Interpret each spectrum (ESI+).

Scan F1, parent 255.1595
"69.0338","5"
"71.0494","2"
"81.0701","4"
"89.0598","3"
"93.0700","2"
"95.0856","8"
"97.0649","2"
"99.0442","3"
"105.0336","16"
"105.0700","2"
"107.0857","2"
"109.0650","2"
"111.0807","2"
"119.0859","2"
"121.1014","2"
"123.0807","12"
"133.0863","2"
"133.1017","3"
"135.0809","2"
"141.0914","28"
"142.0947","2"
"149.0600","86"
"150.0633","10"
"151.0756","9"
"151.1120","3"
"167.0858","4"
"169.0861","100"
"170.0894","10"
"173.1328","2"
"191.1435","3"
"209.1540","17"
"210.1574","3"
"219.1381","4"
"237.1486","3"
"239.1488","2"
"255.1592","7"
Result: C14H23O4+; most likely C14H22O4 as [M+H]+. No structure assigned. Estimated probability 0.95. Eluted at 198 s.
Fragment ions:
- 255.1592 = C14H23O4+ precursor
- 209.1540 = C13H21O2+
- 169.0861 = C9H13O3+
- 151.0756 = C9H11O2+
- 141.0914 = C8H13O2+
- 123.0807 = C8H11O+
- 105.0336 = C7H5O+
- 95.0856 = C7H11+
- 69.0338 = C4H5O+

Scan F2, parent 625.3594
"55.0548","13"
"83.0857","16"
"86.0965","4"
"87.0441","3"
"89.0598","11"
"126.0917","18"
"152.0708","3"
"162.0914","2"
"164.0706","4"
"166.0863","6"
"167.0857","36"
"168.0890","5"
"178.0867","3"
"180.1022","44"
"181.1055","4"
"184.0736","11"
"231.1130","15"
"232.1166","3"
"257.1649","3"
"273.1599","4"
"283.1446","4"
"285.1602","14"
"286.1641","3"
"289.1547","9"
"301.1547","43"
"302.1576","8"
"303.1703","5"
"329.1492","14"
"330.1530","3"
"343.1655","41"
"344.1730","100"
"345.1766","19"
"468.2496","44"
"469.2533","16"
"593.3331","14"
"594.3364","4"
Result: C34H49N4O7+; most likely C34H48N4O7 as [M+H]+. No structure assigned. Likely class: Tetrapyrroles and derivatives. Estimated probability 0.94. Eluted at 203 s.
Fragment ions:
- 593.3331 = C33H45N4O6+
- 468.2496 = C26H34N3O5+
- 344.1730 = C19H24N2O4+•
- 343.1655 = C19H23N2O4+
- 329.1492 = C18H21N2O4+
- 303.1703 = C17H23N2O3+
- 301.1547 = C17H21N2O3+
- 289.1547 = C16H21N2O3+
- 285.1602 = C17H21N2O2+
- 283.1446 = C17H19N2O2+
- 273.1599 = C16H21N2O2+
- 231.1130 = C13H15N2O2+
- 184.0736 = C9H12O4+•
- 180.1022 = C10H14NO2+
- 167.0857 = C13H11+
- 166.0863 = C9H12NO2+
- 126.0917 = C7H12NO+
- 86.0965 = C5H12N+
- 83.0857 = C6H11+
- 55.0548 = C4H7+

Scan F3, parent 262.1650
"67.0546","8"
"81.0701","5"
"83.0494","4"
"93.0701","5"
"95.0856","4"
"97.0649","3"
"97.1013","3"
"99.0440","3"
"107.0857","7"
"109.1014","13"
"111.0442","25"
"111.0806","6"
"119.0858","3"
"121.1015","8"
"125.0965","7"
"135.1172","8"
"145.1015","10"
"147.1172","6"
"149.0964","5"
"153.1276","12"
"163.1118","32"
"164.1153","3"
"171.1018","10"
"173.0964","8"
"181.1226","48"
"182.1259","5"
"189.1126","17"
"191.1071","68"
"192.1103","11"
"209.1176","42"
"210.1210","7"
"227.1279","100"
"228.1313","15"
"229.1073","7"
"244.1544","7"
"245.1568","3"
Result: C12H24NO5+; most likely C12H20O5 as [M+NH4]+. No structure assigned. Estimated probability 0.98. Eluted at 197 s.
Fragment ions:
- 244.1544 = C12H22NO4+
- 227.1279 = C12H19O4+
- 209.1176 = C12H17O3+
- 191.1071 = C12H15O2+
- 189.1126 = C9H17O4+
- 181.1226 = C11H17O2+
- 173.0964 = C12H13O+
- 171.1018 = C9H15O3+
- 163.1118 = C11H15O+
- 153.1276 = C10H17O+
- 149.0964 = C10H13O+
- 147.1172 = C11H15+
- 145.1015 = C11H13+
- 135.1172 = C10H15+
- 125.0965 = C8H13O+
- 121.1015 = C9H13+
- 111.0806 = C7H11O+
- 111.0442 = C6H7O2+
- 109.1014 = C8H13+
- 107.0857 = C8H11+
- 95.0856 = C7H11+
- 93.0701 = C7H9+
- 81.0701 = C6H9+
- 67.0546 = C5H7+
Structure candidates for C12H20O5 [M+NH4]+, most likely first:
- 4-Oxododecanedioic acid, O=C(O)CCCCCCCC(=O)CCC(=O)O 0.30
- 6-Oxododecanedioic acid, O=C(O)CCCCCC(=O)CCCCC(=O)O 0.04
- other 0.66

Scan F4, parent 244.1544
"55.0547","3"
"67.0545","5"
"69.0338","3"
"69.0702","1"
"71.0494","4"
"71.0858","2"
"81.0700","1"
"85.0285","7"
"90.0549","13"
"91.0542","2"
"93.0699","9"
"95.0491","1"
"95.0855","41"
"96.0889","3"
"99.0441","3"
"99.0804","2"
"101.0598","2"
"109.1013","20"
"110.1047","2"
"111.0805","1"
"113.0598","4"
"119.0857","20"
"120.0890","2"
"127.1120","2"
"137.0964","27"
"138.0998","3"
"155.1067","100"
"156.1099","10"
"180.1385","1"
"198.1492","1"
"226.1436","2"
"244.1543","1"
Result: Ion formula C12H22NO4+; adduct and structure open. Estimated probability 1.00. Eluted at 202 s.
Fragment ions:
- 244.1543 = C12H22NO4+ precursor
- 155.1067 = C9H15O2+
- 137.0964 = C9H13O+
- 119.0857 = C9H11+
- 113.0598 = C6H9O2+
- 109.1013 = C8H13+
- 95.0855 = C7H11+
- 93.0699 = C7H9+
- 90.0549 = C3H8NO2+
- 85.0285 = C4H5O2+
- 67.0545 = C5H7+

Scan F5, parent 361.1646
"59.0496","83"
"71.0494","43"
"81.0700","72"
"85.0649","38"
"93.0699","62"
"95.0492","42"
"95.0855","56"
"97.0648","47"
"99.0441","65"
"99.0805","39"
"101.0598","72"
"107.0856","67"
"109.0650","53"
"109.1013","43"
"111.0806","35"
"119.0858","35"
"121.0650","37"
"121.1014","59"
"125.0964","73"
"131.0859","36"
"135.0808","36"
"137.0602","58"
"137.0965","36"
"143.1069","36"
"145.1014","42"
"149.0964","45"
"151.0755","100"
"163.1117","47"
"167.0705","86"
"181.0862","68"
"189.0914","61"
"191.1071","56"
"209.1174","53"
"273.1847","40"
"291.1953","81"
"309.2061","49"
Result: Ion formula C20H25O6+; adduct and structure open. Estimated probability 0.98. Eluted at 195 s.
Fragment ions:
- 273.1847 = C18H25O2+
- 209.1174 = C12H17O3+
- 191.1071 = C12H15O2+
- 189.0914 = C12H13O2+
- 181.0862 = C10H13O3+
- 167.0705 = C9H11O3+
- 163.1117 = C11H15O+
- 151.0755 = C9H11O2+
- 149.0964 = C10H13O+
- 145.1014 = C11H13+
- 143.1069 = C8H15O2+
- 137.0965 = C9H13O+
- 137.0602 = C8H9O2+
- 135.0808 = C9H11O+
- 131.0859 = C10H11+
- 125.0964 = C8H13O+
- 121.1014 = C9H13+
- 121.0650 = C8H9O+
- 119.0858 = C9H11+
- 111.0806 = C7H11O+
- 109.1013 = C8H13+
- 109.0650 = C7H9O+
- 107.0856 = C8H11+
- 101.0598 = C5H9O2+
- 99.0805 = C6H11O+
- 99.0441 = C5H7O2+
- 97.0648 = C6H9O+
- 95.0855 = C7H11+
- 95.0492 = C6H7O+
- 93.0699 = C7H9+
- 85.0649 = C5H9O+
- 81.0700 = C6H9+
- 71.0494 = C4H7O+
- 59.0496 = C3H7O+

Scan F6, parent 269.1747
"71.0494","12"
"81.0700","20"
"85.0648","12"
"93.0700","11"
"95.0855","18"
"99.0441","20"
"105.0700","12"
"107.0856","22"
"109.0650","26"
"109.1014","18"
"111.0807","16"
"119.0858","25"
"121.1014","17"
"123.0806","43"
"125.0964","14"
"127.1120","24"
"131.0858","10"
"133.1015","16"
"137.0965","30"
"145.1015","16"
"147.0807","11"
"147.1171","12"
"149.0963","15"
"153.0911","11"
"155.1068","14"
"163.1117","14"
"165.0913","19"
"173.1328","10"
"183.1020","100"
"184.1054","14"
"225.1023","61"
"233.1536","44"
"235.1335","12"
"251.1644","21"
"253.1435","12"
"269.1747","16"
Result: Ion formula C15H25O4+; adduct and structure open. Estimated probability 1.00. Eluted at 201 s.
Fragment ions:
- 269.1747 = C15H25O4+ precursor
- 253.1435 = C14H21O4+
- 251.1644 = C15H23O3+
- 235.1335 = C14H19O3+
- 233.1536 = C15H21O2+
- 183.1020 = C10H15O3+
- 173.1328 = C13H17+
- 165.0913 = C10H13O2+
- 163.1117 = C11H15O+
- 155.1068 = C9H15O2+
- 153.0911 = C9H13O2+
- 149.0963 = C10H13O+
- 147.1171 = C11H15+
- 147.0807 = C10H11O+
- 145.1015 = C11H13+
- 137.0965 = C9H13O+
- 133.1015 = C10H13+
- 131.0858 = C10H11+
- 127.1120 = C8H15O+
- 125.0964 = C8H13O+
- 123.0806 = C8H11O+
- 121.1014 = C9H13+
- 119.0858 = C9H11+
- 111.0807 = C7H11O+
- 109.1014 = C8H13+
- 109.0650 = C7H9O+
- 107.0856 = C8H11+
- 105.0700 = C8H9+
- 99.0441 = C5H7O2+
- 95.0855 = C7H11+
- 93.0700 = C7H9+
- 85.0648 = C5H9O+
- 81.0700 = C6H9+
- 71.0494 = C4H7O+

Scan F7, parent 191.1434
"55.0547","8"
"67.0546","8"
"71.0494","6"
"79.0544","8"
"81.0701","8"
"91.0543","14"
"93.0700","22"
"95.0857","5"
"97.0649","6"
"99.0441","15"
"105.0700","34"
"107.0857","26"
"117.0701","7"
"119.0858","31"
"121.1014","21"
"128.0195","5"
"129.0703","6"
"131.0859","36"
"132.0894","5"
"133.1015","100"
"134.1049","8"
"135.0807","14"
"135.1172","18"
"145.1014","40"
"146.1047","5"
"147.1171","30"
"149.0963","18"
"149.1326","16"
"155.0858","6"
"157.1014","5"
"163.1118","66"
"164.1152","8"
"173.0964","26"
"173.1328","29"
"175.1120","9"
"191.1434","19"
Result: Ion formula C13H19O+; adduct and structure open. Estimated probability 1.00. Eluted at 194 s.
Fragment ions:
- 191.1434 = C13H19O+ precursor
- 175.1120 = C12H15O+
- 173.1328 = C13H17+
- 163.1118 = C11H15O+
- 157.1014 = C12H13+
- 149.1326 = C11H17+
- 149.0963 = C10H13O+
- 147.1171 = C11H15+
- 145.1014 = C11H13+
- 135.1172 = C10H15+
- 135.0807 = C9H11O+
- 133.1015 = C10H13+
- 131.0859 = C10H11+
- 129.0703 = C10H9+
- 121.1014 = C9H13+
- 119.0858 = C9H11+
- 117.0701 = C9H9+
- 107.0857 = C8H11+
- 105.0700 = C8H9+
- 97.0649 = C6H9O+
- 95.0857 = C7H11+
- 93.0700 = C7H9+
- 91.0543 = C7H7+
- 81.0701 = C6H9+
- 79.0544 = C6H7+
- 71.0494 = C4H7O+
- 67.0546 = C5H7+
- 55.0547 = C4H7+

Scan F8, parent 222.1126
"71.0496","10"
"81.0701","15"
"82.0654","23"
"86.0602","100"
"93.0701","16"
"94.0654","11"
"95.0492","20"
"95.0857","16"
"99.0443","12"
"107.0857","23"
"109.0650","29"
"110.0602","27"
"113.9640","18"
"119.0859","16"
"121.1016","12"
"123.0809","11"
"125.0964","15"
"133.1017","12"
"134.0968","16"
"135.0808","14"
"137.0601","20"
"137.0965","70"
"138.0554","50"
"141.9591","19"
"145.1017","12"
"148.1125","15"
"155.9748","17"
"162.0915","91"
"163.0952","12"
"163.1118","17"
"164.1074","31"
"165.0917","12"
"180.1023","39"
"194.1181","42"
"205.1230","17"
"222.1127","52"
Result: Ion formula C12H16NO3+; adduct and structure open. Estimated probability 0.99. Eluted at 199 s.
Fragment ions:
- 222.1127 = C12H16NO3+ precursor
- 194.1181 = C11H16NO2+
- 180.1023 = C10H14NO2+
- 165.0917 = C10H13O2+
- 164.1074 = C10H14NO+
- 163.1118 = C11H15O+
- 162.0915 = C10H12NO+
- 148.1125 = C10H14N+
- 145.1017 = C11H13+
- 138.0554 = C7H8NO2+
- 137.0965 = C9H13O+
- 137.0601 = C8H9O2+
- 135.0808 = C9H11O+
- 134.0968 = C9H12N+
- 133.1017 = C10H13+
- 125.0964 = C8H13O+
- 123.0809 = C8H11O+
- 121.1016 = C9H13+
- 119.0859 = C9H11+
- 110.0602 = C6H8NO+
- 109.0650 = C7H9O+
- 107.0857 = C8H11+
- 99.0443 = C5H7O2+
- 95.0857 = C7H11+
- 95.0492 = C6H7O+
- 94.0654 = C6H8N+
- 93.0701 = C7H9+
- 86.0602 = C4H8NO+
- 82.0654 = C5H8N+
- 81.0701 = C6H9+
- 71.0496 = C4H7O+

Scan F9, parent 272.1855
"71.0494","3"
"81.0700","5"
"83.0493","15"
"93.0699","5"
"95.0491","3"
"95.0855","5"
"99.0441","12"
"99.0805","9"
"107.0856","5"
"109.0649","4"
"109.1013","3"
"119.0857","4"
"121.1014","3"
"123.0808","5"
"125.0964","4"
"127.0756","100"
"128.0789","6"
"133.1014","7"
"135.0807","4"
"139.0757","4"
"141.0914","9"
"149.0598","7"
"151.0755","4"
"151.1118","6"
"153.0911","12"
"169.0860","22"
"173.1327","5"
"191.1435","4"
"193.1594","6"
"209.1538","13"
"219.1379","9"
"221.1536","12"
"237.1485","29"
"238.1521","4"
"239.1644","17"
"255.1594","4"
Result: Ion formula C14H26NO4+; adduct and structure open. Estimated probability 1.00. Eluted at 202 s.
Fragment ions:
- 255.1594 = C14H23O4+
- 237.1485 = C14H21O3+
- 219.1379 = C14H19O2+
- 209.1538 = C13H21O2+
- 193.1594 = C13H21O+
- 173.1327 = C13H17+
- 169.0860 = C9H13O3+
- 153.0911 = C9H13O2+
- 151.1118 = C10H15O+
- 149.0598 = C9H9O2+
- 141.0914 = C8H13O2+
- 139.0757 = C8H11O2+
- 135.0807 = C9H11O+
- 133.1014 = C10H13+
- 127.0756 = C7H11O2+
- 125.0964 = C8H13O+
- 123.0808 = C8H11O+
- 109.0649 = C7H9O+
- 107.0856 = C8H11+
- 99.0805 = C6H11O+
- 99.0441 = C5H7O2+
- 95.0855 = C7H11+
- 93.0699 = C7H9+
- 83.0493 = C5H7O+
- 81.0700 = C6H9+

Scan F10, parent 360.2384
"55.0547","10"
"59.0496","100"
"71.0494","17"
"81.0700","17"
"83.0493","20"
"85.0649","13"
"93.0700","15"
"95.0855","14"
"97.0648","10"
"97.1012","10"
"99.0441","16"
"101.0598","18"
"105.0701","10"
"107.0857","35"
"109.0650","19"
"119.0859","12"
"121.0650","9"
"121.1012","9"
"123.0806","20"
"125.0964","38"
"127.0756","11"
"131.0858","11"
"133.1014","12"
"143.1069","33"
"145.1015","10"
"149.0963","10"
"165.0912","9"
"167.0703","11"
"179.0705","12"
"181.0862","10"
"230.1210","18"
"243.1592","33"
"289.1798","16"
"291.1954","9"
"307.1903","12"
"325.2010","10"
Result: C18H34NO6+; most likely C18H30O6 as [M+NH4]+. No structure assigned. Estimated probability 0.93. Eluted at 202 s.
Fragment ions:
- 325.2010 = C18H29O5+
- 307.1903 = C18H27O4+
- 289.1798 = C18H25O3+
- 243.1592 = C13H23O4+
- 181.0862 = C10H13O3+
- 179.0705 = C10H11O3+
- 167.0703 = C9H11O3+
- 165.0912 = C10H13O2+
- 149.0963 = C10H13O+
- 145.1015 = C11H13+
- 143.1069 = C8H15O2+
- 133.1014 = C10H13+
- 131.0858 = C10H11+
- 127.0756 = C7H11O2+
- 125.0964 = C8H13O+
- 123.0806 = C8H11O+
- 121.1012 = C9H13+
- 121.0650 = C8H9O+
- 119.0859 = C9H11+
- 109.0650 = C7H9O+
- 107.0857 = C8H11+
- 105.0701 = C8H9+
- 101.0598 = C5H9O2+
- 99.0441 = C5H7O2+
- 97.1012 = C7H13+
- 97.0648 = C6H9O+
- 95.0855 = C7H11+
- 93.0700 = C7H9+
- 85.0649 = C5H9O+
- 83.0493 = C5H7O+
- 81.0700 = C6H9+
- 71.0494 = C4H7O+
- 59.0496 = C3H7O+
- 55.0547 = C4H7+

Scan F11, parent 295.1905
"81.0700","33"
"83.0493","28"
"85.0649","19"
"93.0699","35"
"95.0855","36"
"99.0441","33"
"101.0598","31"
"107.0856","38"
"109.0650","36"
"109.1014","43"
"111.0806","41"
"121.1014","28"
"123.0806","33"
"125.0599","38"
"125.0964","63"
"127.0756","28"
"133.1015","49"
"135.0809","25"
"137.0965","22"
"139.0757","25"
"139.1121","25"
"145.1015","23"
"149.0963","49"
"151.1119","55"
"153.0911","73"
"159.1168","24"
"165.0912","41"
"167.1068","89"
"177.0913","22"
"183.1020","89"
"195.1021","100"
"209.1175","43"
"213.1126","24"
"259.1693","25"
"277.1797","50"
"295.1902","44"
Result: Ion formula C17H27O4+; adduct and structure open. Estimated probability 0.99. Eluted at 201 s.
Fragment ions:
- 295.1902 = C17H27O4+ precursor
- 277.1797 = C17H25O3+
- 259.1693 = C17H23O2+
- 213.1126 = C11H17O4+
- 209.1175 = C12H17O3+
- 195.1021 = C11H15O3+
- 183.1020 = C10H15O3+
- 177.0913 = C11H13O2+
- 167.1068 = C10H15O2+
- 165.0912 = C10H13O2+
- 159.1168 = C12H15+
- 153.0911 = C9H13O2+
- 151.1119 = C10H15O+
- 149.0963 = C10H13O+
- 145.1015 = C11H13+
- 139.1121 = C9H15O+
- 139.0757 = C8H11O2+
- 137.0965 = C9H13O+
- 135.0809 = C9H11O+
- 133.1015 = C10H13+
- 127.0756 = C7H11O2+
- 125.0964 = C8H13O+
- 125.0599 = C7H9O2+
- 123.0806 = C8H11O+
- 121.1014 = C9H13+
- 111.0806 = C7H11O+
- 109.1014 = C8H13+
- 109.0650 = C7H9O+
- 107.0856 = C8H11+
- 101.0598 = C5H9O2+
- 99.0441 = C5H7O2+
- 95.0855 = C7H11+
- 93.0699 = C7H9+
- 85.0649 = C5H9O+
- 83.0493 = C5H7O+
- 81.0700 = C6H9+

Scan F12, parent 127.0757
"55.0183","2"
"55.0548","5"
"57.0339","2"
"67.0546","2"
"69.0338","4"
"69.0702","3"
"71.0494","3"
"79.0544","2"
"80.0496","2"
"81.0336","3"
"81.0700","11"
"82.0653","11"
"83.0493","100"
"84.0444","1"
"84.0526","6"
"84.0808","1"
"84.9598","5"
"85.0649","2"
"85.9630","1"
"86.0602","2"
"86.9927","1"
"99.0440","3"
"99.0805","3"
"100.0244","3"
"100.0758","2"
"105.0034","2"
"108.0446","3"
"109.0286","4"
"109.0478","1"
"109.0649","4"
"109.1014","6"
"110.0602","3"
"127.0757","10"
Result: Ion formula C7H11O2+; adduct and structure open. Estimated probability 1.00. Eluted at 200 s.
Fragment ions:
- 127.0757 = C7H11O2+ precursor
- 109.0649 = C7H9O+
- 83.0493 = C5H7O+
- 81.0700 = C6H9+
- 55.0548 = C4H7+

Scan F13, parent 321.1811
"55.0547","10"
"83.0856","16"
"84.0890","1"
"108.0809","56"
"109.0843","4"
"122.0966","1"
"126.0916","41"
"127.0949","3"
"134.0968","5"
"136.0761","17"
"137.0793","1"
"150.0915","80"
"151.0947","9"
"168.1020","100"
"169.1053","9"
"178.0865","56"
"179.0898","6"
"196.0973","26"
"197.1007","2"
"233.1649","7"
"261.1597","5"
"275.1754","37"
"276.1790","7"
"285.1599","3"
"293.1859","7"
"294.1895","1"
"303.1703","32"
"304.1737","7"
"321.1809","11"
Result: C17H25N2O4+; most likely C17H24N2O4 as [M+H]+. No structure assigned. Estimated probability 0.92. Eluted at 199 s.
Fragment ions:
- 321.1809 = C17H25N2O4+ precursor
- 303.1703 = C17H23N2O3+
- 293.1859 = C16H25N2O3+
- 275.1754 = C16H23N2O2+
- 261.1597 = C15H21N2O2+
- 233.1649 = C14H21N2O+
- 196.0973 = C10H14NO3+
- 178.0865 = C10H12NO2+
- 168.1020 = C9H14NO2+
- 150.0915 = C9H12NO+
- 136.0761 = C8H10NO+
- 134.0968 = C9H12N+
- 126.0916 = C7H12NO+
- 108.0809 = C7H10N+
- 83.0856 = C6H11+
- 55.0547 = C4H7+

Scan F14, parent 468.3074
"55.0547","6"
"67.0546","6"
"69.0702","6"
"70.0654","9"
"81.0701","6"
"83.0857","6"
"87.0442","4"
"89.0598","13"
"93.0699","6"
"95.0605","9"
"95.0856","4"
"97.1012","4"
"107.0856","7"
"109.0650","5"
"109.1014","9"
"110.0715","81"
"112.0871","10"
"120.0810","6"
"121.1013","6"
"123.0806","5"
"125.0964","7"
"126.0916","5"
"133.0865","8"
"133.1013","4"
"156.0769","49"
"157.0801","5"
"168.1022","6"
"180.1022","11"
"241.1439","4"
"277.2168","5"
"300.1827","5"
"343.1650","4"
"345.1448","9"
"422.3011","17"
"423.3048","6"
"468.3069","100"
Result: C24H42N3O6+; most likely C24H41N3O6 as [M+H]+. No structure assigned. Estimated probability 0.91. Eluted at 201 s.
Fragment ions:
- 468.3069 = C24H42N3O6+ precursor
- 422.3011 = C23H40N3O4+
- 277.2168 = C18H29O2+
- 241.1439 = C13H21O4+
- 180.1022 = C10H14NO2+
- 168.1022 = C9H14NO2+
- 156.0769 = C6H10N3O2+
- 133.1013 = C10H13+
- 126.0916 = C7H12NO+
- 125.0964 = C8H13O+
- 123.0806 = C8H11O+
- 121.1013 = C9H13+
- 120.0810 = C8H10N+
- 112.0871 = C5H10N3+
- 110.0715 = C5H8N3+
- 109.1014 = C8H13+
- 109.0650 = C7H9O+
- 107.0856 = C8H11+
- 97.1012 = C7H13+
- 95.0856 = C7H11+
- 95.0605 = C5H7N2+
- 93.0699 = C7H9+
- 87.0442 = C4H7O2+
- 83.0857 = C6H11+
- 81.0701 = C6H9+
- 70.0654 = C4H8N+
- 69.0702 = C5H9+
- 67.0546 = C5H7+
- 55.0547 = C4H7+

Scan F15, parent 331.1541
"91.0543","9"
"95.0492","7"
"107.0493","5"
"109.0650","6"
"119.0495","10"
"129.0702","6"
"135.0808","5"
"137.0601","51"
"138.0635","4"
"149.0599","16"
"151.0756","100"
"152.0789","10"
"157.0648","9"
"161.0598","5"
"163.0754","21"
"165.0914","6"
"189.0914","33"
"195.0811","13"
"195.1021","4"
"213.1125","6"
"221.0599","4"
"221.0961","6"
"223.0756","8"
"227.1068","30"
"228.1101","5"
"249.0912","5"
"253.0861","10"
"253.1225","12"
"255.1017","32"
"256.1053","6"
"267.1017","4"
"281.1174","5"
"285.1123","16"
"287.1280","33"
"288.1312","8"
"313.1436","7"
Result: Ion formula C19H23O5+; adduct and structure open. Estimated probability 1.00. Eluted at 196 s.
Fragment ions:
- 313.1436 = C19H21O4+
- 287.1280 = C17H19O4+
- 285.1123 = C17H17O4+
- 281.1174 = C18H17O3+
- 267.1017 = C17H15O3+
- 255.1017 = C16H15O3+
- 253.1225 = C17H17O2+
- 253.0861 = C16H13O3+
- 249.0912 = C17H13O2+
- 227.1068 = C15H15O2+
- 221.0961 = C16H13O+
- 213.1125 = C11H17O4+
- 195.1021 = C11H15O3+
- 195.0811 = C14H11O+
- 189.0914 = C12H13O2+
- 165.0914 = C10H13O2+
- 163.0754 = C10H11O2+
- 161.0598 = C10H9O2+
- 157.0648 = C11H9O+
- 151.0756 = C9H11O2+
- 149.0599 = C9H9O2+
- 137.0601 = C8H9O2+
- 135.0808 = C9H11O+
- 129.0702 = C10H9+
- 119.0495 = C8H7O+
- 109.0650 = C7H9O+
- 107.0493 = C7H7O+
- 95.0492 = C6H7O+
- 91.0543 = C7H7+

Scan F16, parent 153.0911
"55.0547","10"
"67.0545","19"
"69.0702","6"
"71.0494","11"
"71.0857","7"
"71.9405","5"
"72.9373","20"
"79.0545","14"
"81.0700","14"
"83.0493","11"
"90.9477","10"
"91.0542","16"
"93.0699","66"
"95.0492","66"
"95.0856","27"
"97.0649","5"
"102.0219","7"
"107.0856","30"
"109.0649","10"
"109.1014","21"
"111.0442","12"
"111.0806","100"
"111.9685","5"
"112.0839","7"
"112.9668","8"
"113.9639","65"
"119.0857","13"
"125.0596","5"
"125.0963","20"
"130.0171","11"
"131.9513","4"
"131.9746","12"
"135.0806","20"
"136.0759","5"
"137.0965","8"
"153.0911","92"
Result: Ion formula C9H13O2+; adduct and structure open. Estimated probability 0.99. Possibly an in-source product of F11. Eluted at 203 s.
Fragment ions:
- 153.0911 = C9H13O2+ precursor
- 135.0806 = C9H11O+
- 125.0963 = C8H13O+
- 125.0596 = C7H9O2+
- 111.0806 = C7H11O+
- 111.0442 = C6H7O2+
- 109.1014 = C8H13+
- 109.0649 = C7H9O+
- 107.0856 = C8H11+
- 97.0649 = C6H9O+
- 95.0856 = C7H11+
- 95.0492 = C6H7O+
- 93.0699 = C7H9+
- 91.0542 = C7H7+
- 83.0493 = C5H7O+
- 81.0700 = C6H9+
- 79.0545 = C6H7+
- 71.0857 = C5H11+
- 71.0494 = C4H7O+
- 69.0702 = C5H9+
- 67.0545 = C5H7+
- 55.0547 = C4H7+

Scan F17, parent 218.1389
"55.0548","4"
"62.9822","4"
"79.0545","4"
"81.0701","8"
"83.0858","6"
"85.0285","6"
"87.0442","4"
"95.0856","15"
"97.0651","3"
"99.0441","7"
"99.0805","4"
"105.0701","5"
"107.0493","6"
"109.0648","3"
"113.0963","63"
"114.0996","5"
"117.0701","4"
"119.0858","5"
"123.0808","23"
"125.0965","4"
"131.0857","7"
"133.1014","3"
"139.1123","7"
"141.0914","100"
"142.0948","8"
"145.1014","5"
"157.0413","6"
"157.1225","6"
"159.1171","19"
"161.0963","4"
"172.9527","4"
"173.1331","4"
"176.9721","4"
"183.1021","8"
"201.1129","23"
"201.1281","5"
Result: Ion formula C10H20NO4+; adduct and structure open. Estimated probability 1.00. Eluted at 199 s.
Fragment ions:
- 201.1129 = C10H17O4+
- 183.1021 = C10H15O3+
- 157.1225 = C9H17O2+
- 141.0914 = C8H13O2+
- 139.1123 = C9H15O+
- 123.0808 = C8H11O+
- 119.0858 = C9H11+
- 117.0701 = C9H9+
- 113.0963 = C7H13O+
- 107.0493 = C7H7O+
- 105.0701 = C8H9+
- 99.0441 = C5H7O2+
- 95.0856 = C7H11+
- 85.0285 = C4H5O2+
- 83.0858 = C6H11+
- 81.0701 = C6H9+
- 79.0545 = C6H7+
- 55.0548 = C4H7+

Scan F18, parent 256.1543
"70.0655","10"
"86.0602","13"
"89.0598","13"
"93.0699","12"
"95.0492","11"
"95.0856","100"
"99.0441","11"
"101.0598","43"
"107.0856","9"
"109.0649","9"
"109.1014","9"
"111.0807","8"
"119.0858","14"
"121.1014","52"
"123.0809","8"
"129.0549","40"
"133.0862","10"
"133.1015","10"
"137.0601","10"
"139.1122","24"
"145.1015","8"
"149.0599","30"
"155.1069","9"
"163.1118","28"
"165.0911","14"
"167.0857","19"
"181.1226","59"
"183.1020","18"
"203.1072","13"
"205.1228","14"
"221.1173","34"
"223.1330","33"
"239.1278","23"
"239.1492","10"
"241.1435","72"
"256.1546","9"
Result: Ion formula C13H22NO4+; adduct and structure open. Estimated probability 0.99. Eluted at 193 s.
Fragment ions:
- 256.1546 = C13H22NO4+ precursor
- 239.1278 = C13H19O4+
- 221.1173 = C13H17O3+
- 203.1072 = C13H15O2+
- 183.1020 = C10H15O3+
- 181.1226 = C11H17O2+
- 167.0857 = C13H11+
- 165.0911 = C10H13O2+
- 163.1118 = C11H15O+
- 155.1069 = C9H15O2+
- 145.1015 = C11H13+
- 139.1122 = C9H15O+
- 137.0601 = C8H9O2+
- 133.1015 = C10H13+
- 133.0862 = C6H13O3+
- 129.0549 = C6H9O3+
- 123.0809 = C8H11O+
- 121.1014 = C9H13+
- 119.0858 = C9H11+
- 111.0807 = C7H11O+
- 109.1014 = C8H13+
- 109.0649 = C7H9O+
- 107.0856 = C8H11+
- 101.0598 = C5H9O2+
- 99.0441 = C5H7O2+
- 95.0856 = C7H11+
- 95.0492 = C6H7O+
- 93.0699 = C7H9+
- 89.0598 = C4H9O2+

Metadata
Source: Homo sapiens
Instrument: Q Exactive
Study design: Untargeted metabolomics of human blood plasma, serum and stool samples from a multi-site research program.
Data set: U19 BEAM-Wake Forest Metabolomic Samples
Keywords: Serum, Plasma, Fecal
